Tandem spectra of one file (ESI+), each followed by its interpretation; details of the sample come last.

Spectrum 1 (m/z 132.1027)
132.1027/548 [C6H14NO2+ precursor] 122.0196/97 113.9645/229 109.0157/132 107.0225/163 86.0960/999 [C5H12N+ (CH2O2 lost)]
Best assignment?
C6H14NO2+; most likely C6H13NO2 as [M+H]+. No structure assigned. Likely class: Carboxylic acids and derivatives. Elutes at 6.3 min.
Structure candidates for C6H13NO2 [M+H]+, most likely first: Isoleucine, CCC(C)C(N)C(=O)O 30% | Leucine, CC(C)CC(N)C(=O)O 5% | not listed 65%

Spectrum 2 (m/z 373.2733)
373.2759/523 [C24H37O3+ precursor] 371.2253/64 371.1879/52 357.2831/89 356.2644/278 356.2190/87 355.2640/999 [C24H35O2+ (H2O lost)] 339.1425/59 337.2575/155 321.2592/109 320.1698/50 301.2150/46 [C20H29O2+ (C4H8O lost)] 293.2179/53 284.2147/46 277.1743/55 263.1143/48 256.1018/61 240.1861/53 227.1824/59 227.1315/50 215.1806/46 [C16H23+] 213.9963/57 211.1519/93 208.1020/52 186.0710/57 177.1276/48 [C12H17O+] 163.1044/50 156.0896/52 145.1042/94 135.0816/48 [C9H11O+] 131.0836/82 129.0570/48 119.0849/123 [C9H11+] 109.1015/46 [C8H13+] 107.0860/114 [C8H11+] 81.0350/52 [C5H5O+]
Best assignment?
Composition C24H37O3+; not identified further. Likely class: Steroids and steroid derivatives. Elutes at 6.4 min.

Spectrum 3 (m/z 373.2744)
373.2750/781 371.2717/45 357.2708/50 356.2698/338 355.2631/999 [C24H35O2+ (H2O lost)] 355.2126/37 337.2534/54 [C24H33O+ (2 H2O lost)] 311.0792/34 296.2059/33 261.1848/74 [C17H25O2+] 259.1771/34 247.1754/60 227.1748/35 227.1447/45 [C16H19O+] 213.1729/39 207.1553/36 201.1605/53 199.1477/97 [C15H19+] 173.1335/61 [C13H17+] 172.1225/32 171.1196/73 161.1304/62 160.1313/54 160.0392/48 159.1185/145 [C12H15+] 157.0897/44 145.1019/64 [C11H13+] 135.1160/83 [C10H15+] 135.0808/42 [C9H11O+] 133.1027/41 [C10H13+] 121.1026/39 119.0850/67 [C9H11+] 105.0724/32 104.8837/32 97.0611/43 95.0872/53
Which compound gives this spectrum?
Composition C24H37O3+; not identified further. Likely class: Steroids and steroid derivatives. Elutes at 6.4 min.

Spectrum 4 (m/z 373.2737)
373.2719/855 [C24H37O3+ precursor] 371.2614/58 363.1927/47 356.2657/351 355.2632/999 [C24H35O2+ (H2O lost)] 351.2135/48 338.1427/61 337.2561/137 [C24H33O+ (2 H2O lost)] 319.2457/109 317.0728/54 301.7318/54 287.2064/50 284.2625/47 268.2592/111 262.1871/45 259.1819/61 246.0902/54 227.1841/57 227.1427/74 [C16H19O+] 223.0531/45 214.1704/44 213.1633/58 [C16H21+] 212.1709/51 209.0862/44 203.0439/67 187.1520/105 185.1319/61 [C14H17+] 177.1276/80 [C12H17O+] 175.1490/71 [C13H19+] 159.1180/89 [C12H15+] 159.0492/42 147.1197/128 145.1060/50 143.0838/44 123.0847/45 95.0858/86 [C7H11+]
Best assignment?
Composition C24H37O3+; not identified further. Likely class: Steroids and steroid derivatives. Elutes at 6.5 min.

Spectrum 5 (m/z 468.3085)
468.3069/999 [C22H47NO7P+ precursor] 466.3326/34 463.5255/19 454.2659/23 450.3015/144 [C22H45NO6P+ (H2O lost)] 450.2579/20 431.2477/21 422.2286/21 417.9253/29 417.3084/27 415.2938/20 395.2875/20 391.2230/23 375.3001/18 357.3055/22 335.0631/19 285.2491/62 263.8435/22 258.1059/33 229.1562/22 203.0801/21 189.0683/21 186.0821/31 185.0805/31 184.0744/893 [C5H15NO4P+] 184.0439/38 160.0442/96 157.0514/21 131.0498/25 127.0032/22 125.0008/45 [C2H6O4P+] 104.1067/213 [C5H14NO+] 86.0948/31
What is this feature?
Lipid: LPC 14:0 (C22H46NO7P, [M+H]+). Elutes at 6.6 min.

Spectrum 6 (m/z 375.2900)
373.2739/115 358.2803/115 358.2557/71 357.2795/999 [C24H37O2+ (H2O lost)] 355.2626/182 338.2553/77 337.2479/54 309.2636/68 275.1994/63 [C18H27O2+] 263.2055/76 260.2003/47 257.1481/48 243.2021/47 241.1953/44 [C18H25+] 235.1738/71 233.1542/117 [C15H21O2+] 221.1508/120 195.1395/113 [C12H19O2+] 193.1888/54 185.1329/44 [C14H17+] 177.1666/53 175.1499/100 [C13H19+] 173.1320/48 [C13H17+] 165.1234/48 161.1340/107 [C12H17+] 159.1184/56 [C12H15+] 149.1344/104 147.1165/60 [C11H15+] 137.1265/56 135.1187/118 133.1039/154 121.1032/124 119.0862/64 [C9H11+] 111.0796/48 [C7H11O+] 109.1007/70 [C8H13+] 81.0691/76 [C6H9+]
Which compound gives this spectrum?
Composition C24H39O3+; not identified further. Elutes at 6.6 min.

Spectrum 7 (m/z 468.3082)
468.3096/999 [C22H47NO7P+ precursor] 466.3555/19 451.3044/31 450.2938/49 449.3093/23 449.2583/50 435.3014/20 434.0664/26 429.2044/31 404.2140/24 387.2252/18 371.8949/20 363.2083/21 361.2391/19 358.2786/20 354.2622/29 [C20H36NO4+] 310.2878/23 305.2530/20 285.2380/25 284.1801/22 259.2088/18 228.1521/23 217.0689/26 215.1282/29 [C11H19O4+] 210.1105/18 204.0885/18 199.1082/18 185.0750/57 184.1111/23 184.0737/430 [C5H15NO4P+] 161.0721/39 160.0457/39 130.9918/25 125.0005/61 [C2H6O4P+] 119.0494/19 [C8H7O+] 104.1087/113
Best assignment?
Lipid: LPC 14:0 (C22H46NO7P, [M+H]+). Elutes at 6.7 min.

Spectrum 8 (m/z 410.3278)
410.3231/74 [C24H44NO4+ precursor] 403.9782/55 396.2384/55 394.2602/102 375.2894/161 [C24H39O3+ (H2O + NH3 lost)] 358.2830/387 357.2782/999 [C24H37O2+ (2 H2O + NH3 lost)] 356.2773/60 355.2578/81 343.2012/52 341.3354/56 339.2689/90 [C24H35O+ (H9NO3 lost)] 335.1633/56 321.2592/82 [C24H33+ (H11NO4 lost)] 301.2158/56 285.1024/47 276.2063/48 261.1817/47 258.9848/47 256.2661/100 [C16H34NO+] 247.1689/60 238.2531/58 [C16H32N+] 216.1459/50 215.1828/55 209.1548/63 [C13H21O2+] 207.1354/84 167.1085/56 [C10H15O2+] 161.1314/81 148.1161/48 147.1181/184 [C11H15+] 135.1167/55 [C10H15+] 130.0878/123 110.1065/53 107.0823/65 95.0858/118 [C7H11+] 77.0410/55
What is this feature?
Composition C24H44NO4+; not identified further. Likely class: Steroids and steroid derivatives. Elutes at 6.9 min.
Structure candidates for C24H40O4 [M+NH4]+, most likely first: ChenoDeoxyCholic acid, CC(CCC(=O)O)C1CCC2C3C(O)CC4CC(O)CCC4(C)C3CCC12C 5% | Deoxycholic acid, CC(CCC(=O)O)C1CCC2C3CCC4CC(O)CCC4(C)C3CC(O)C12C 3% | Isodeoxycholic acid, CC(CCC(=O)O)C1CCC2C3C(O)CC4CCCCC4(C)C3CC(O)C12C 3% | not listed 89%

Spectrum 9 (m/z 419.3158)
419.3164/659 [C26H43O4+ precursor] 403.3155/60 402.3102/295 401.3074/999 [C26H41O3+ (H2O lost)] 384.3023/202 383.2960/641 [C26H39O2+ (2 H2O lost)] 356.2633/50 355.2629/257 [C24H35O2+ (C2H8O2 lost)] 338.2545/58 337.2523/215 [C24H33O+ (C2H10O3 lost)] 319.2421/60 [C24H31+] 239.1861/43 223.1718/55 [C14H23O2+] 217.1619/48 213.1633/48 [C16H21+] 209.1315/51 201.1618/55 199.1485/125 [C15H19+] 197.1344/63 185.1336/42 [C14H17+] 177.1275/45 [C12H17O+] 175.1515/41 175.1131/60 [C12H15O+] 173.1325/106 [C13H17+] 163.1120/45 [C11H15O+] 161.1335/122 [C12H17+] 159.1172/249 [C12H15+] 157.1011/55 [C12H13+] 155.0853/45 151.1149/55 148.1204/41 147.1167/56 [C11H15+] 145.0979/85 133.1015/116 [C10H13+] 131.0859/43 [C10H11+] 119.0860/60 [C9H11+]
Best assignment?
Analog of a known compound (COC(=O)CCC(C)C1CCC2C3CC(=O)C4CC(O)CCC4(C)C3CCC12C); mass difference +14.0157, +CH2. 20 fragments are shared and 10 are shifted. So [M+H]+ of C26H42O4. The link is tentative. Elutes at 6.9 min.

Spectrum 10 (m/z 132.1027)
132.1023/952 [C6H14NO2+ precursor] 125.1573/127 122.0212/124 86.0963/999 [C5H12N+ (CH2O2 lost)]
What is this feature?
C6H14NO2+; most likely C6H13NO2 as [M+H]+. No structure assigned. Likely class: Carboxylic acids and derivatives. Elutes at 6.9 min.
Structure candidates for C6H13NO2 [M+H]+, most likely first: Isoleucine, CCC(C)C(N)C(=O)O 30% | Leucine, CC(C)CC(N)C(=O)O 5% | not listed 65%

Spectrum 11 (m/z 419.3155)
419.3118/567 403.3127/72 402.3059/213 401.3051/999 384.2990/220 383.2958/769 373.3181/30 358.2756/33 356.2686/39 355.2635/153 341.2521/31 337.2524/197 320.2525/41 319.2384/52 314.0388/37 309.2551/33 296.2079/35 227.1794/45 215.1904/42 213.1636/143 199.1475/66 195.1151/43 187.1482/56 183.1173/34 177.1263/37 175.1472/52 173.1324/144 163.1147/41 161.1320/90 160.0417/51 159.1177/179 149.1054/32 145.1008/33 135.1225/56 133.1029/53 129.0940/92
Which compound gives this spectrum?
Unknown. Elutes at 6.9 min.

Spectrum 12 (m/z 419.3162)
419.3204/716 [C26H43O4+ precursor] 417.3441/113 402.3114/281 401.3074/999 [C26H41O3+ (H2O lost)] 387.2368/113 384.2980/285 383.2981/429 [C26H39O2+ (2 H2O lost)] 383.2422/110 355.2625/135 [C24H35O2+ (C2H8O2 lost)] 338.2616/69 337.2515/345 [C24H33O+ (C2H10O3 lost)] 298.1365/73 245.0976/68 235.1778/88 229.1563/77 227.1451/90 [C16H19O+] 222.1562/68 213.1566/93 207.9601/62 197.1333/111 [C15H17+] 185.1408/104 174.0702/62 173.1347/391 171.1234/91 163.1072/82 161.1320/236 [C12H17+] 160.0445/90 159.1197/272 147.1167/179 [C11H15+] 145.1032/164 139.1070/68 133.0997/95 123.1199/69 119.0748/84 81.0704/131 [C6H9+] 79.0182/62 [C5H3O+]
What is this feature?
Composition C26H43O4+; not identified further. Likely class: Steroids and steroid derivatives. Elutes at 6.9 min.
Structure candidates for C26H42O4 [M+H]+, most likely first: CCC1C(=O)C2C3CCC(C(C)CCC(=O)O)C3(C)CCC2C2(C)CCC(O)CC12 10% | COC(=O)CCC(C)C1CCC2C3C(=O)C(C)C4CC(O)CCC4(C)C3CCC12C 3% | not listed 87%

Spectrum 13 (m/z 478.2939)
478.2878/148 476.7685/38 476.3710/35 476.3109/67 475.3248/53 475.2411/34 471.7553/33 459.3271/44 447.3371/38 417.3648/34 412.6527/43 400.1188/36 385.7037/31 380.1902/33 379.9297/35 367.2004/31 365.2617/60 364.2531/35 350.1449/32 338.2777/221 337.2757/999 [C21H37O3+] 307.2079/40 292.7848/33 264.2389/36 247.1064/37 236.9921/32 185.1657/36 184.0746/102 [C5H15NO4P+] 183.9892/31 135.1185/34 121.1051/30 111.1181/31 109.1020/43 [C8H13+] 109.0782/35 95.0860/76 [C7H11+] 81.0720/36
Identity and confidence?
Composition C23H45NO7P+; not identified further. Elutes at 7.0 min.

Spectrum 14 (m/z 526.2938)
526.2930/120 [C27H45NO7P+ precursor] 524.2684/113 523.3433/58 523.2972/41 508.2881/41 483.2498/28 482.9191/27 481.2351/61 [C25H38O7P+ (C2H7N lost)] 470.3361/27 443.2541/29 388.2822/39 387.2893/61 [C25H39O3+] 386.2796/234 385.2759/999 [C25H37O3+] 385.1924/33 361.2769/51 358.2079/25 354.2822/37 334.1140/26 298.2278/29 288.1862/25 283.0609/27 248.1284/38 235.2164/25 201.1617/41 189.1635/33 185.1341/25 185.0781/38 147.1146/59 142.0282/51 124.0155/26 119.0851/24 95.0848/79 [C7H11+] 93.0728/49 91.0550/48 [C7H7+] 81.0687/26
What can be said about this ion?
Level 3: LPE 22:6 | C27H44NO7P | [M+H]+. Elutes at 7.1 min.

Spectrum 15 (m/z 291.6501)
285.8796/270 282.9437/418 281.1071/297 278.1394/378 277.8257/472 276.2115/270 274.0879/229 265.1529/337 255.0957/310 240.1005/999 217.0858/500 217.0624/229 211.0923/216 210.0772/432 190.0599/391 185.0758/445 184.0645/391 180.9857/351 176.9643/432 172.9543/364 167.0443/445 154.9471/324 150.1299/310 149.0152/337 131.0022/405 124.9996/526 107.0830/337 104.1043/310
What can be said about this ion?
Not annotated. Elutes at 7.1 min.

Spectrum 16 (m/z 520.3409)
520.3456/696 [C26H51NO7P+ precursor] 518.3664/24 517.3574/22 517.2906/24 507.5007/34 504.2764/25 502.3272/27 471.8509/21 363.2186/23 337.2711/82 254.0748/25 195.0079/28 186.0747/22 185.0806/53 [C9H13O4+] 184.0741/999 [C5H15NO4P+] 175.1469/21 143.0824/34 126.0560/33 125.0016/57 104.1064/149 [C5H14NO+] 86.0963/71 [C5H12N+]
Best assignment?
lysophosphatidylcholine; LPC 18:2; C26H50NO7P; [M+H]+. Elutes at 7.2 min.

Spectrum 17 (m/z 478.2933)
478.2903/999 [C23H45NO7P+ precursor] 476.7806/26 475.2519/35 474.2070/25 464.3178/24 461.2818/29 460.2827/163 [C23H43NO6P+ (H2O lost)] 427.3356/24 417.2397/31 406.2274/22 369.3354/21 338.2802/126 337.2741/901 [C21H37O3+] 326.7991/23 320.2613/21 306.2834/117 285.2411/22 263.2396/29 245.9705/31 243.1305/23 235.1720/21 229.1487/33 217.1544/28 184.0703/132 173.0261/74 171.0097/36 149.1324/66 [C11H17+] 127.0363/51 124.0155/26 121.1033/21 105.1142/25 104.1072/140 [C5H14NO+] 93.0680/26 86.0973/47 [C5H12N+] 83.0862/24 80.9748/39 [H2O3P+]
Annotation?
Composition C23H45NO7P+; not identified further. Elutes at 7.2 min.

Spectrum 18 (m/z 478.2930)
478.2941/774 [C23H45NO7P+ precursor] 476.2961/69 475.9220/46 461.2613/52 460.3577/50 460.2769/43 437.2941/42 435.6504/42 435.1915/46 432.2636/42 415.1219/46 410.7930/48 402.3148/48 339.2818/45 338.2788/218 337.2738/999 [C21H37O3+] 332.1840/63 [C12H31NO7P+] 329.2552/56 306.2782/154 [C20H36NO+] 280.1167/48 269.1653/52 263.2327/59 243.1726/45 184.0961/71 [C9H14NO3+] 184.0730/249 [C5H15NO4P+] 161.1340/46 [C12H17+] 160.0480/87 158.0635/43 150.0580/50 125.0207/48 124.9982/45 121.1056/56 104.1077/74 [C5H14NO+] 86.0975/52 [C5H12N+] 83.0866/59 [C6H11+] 81.0700/45 [C6H9+]
Which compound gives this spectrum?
Composition C23H45NO7P+; not identified further. Likely class: Glycerophospholipids. Elutes at 7.2 min.

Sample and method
Source: Mus musculus
Mass spectrometer: maXis
Study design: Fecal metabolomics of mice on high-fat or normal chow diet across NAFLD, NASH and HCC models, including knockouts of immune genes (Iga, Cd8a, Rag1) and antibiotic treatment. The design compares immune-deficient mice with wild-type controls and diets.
Run details: method: reverse phase C18, ESI positive, maXis Impact HD; material: feces; extract: ethanol-water (9:1)
Study: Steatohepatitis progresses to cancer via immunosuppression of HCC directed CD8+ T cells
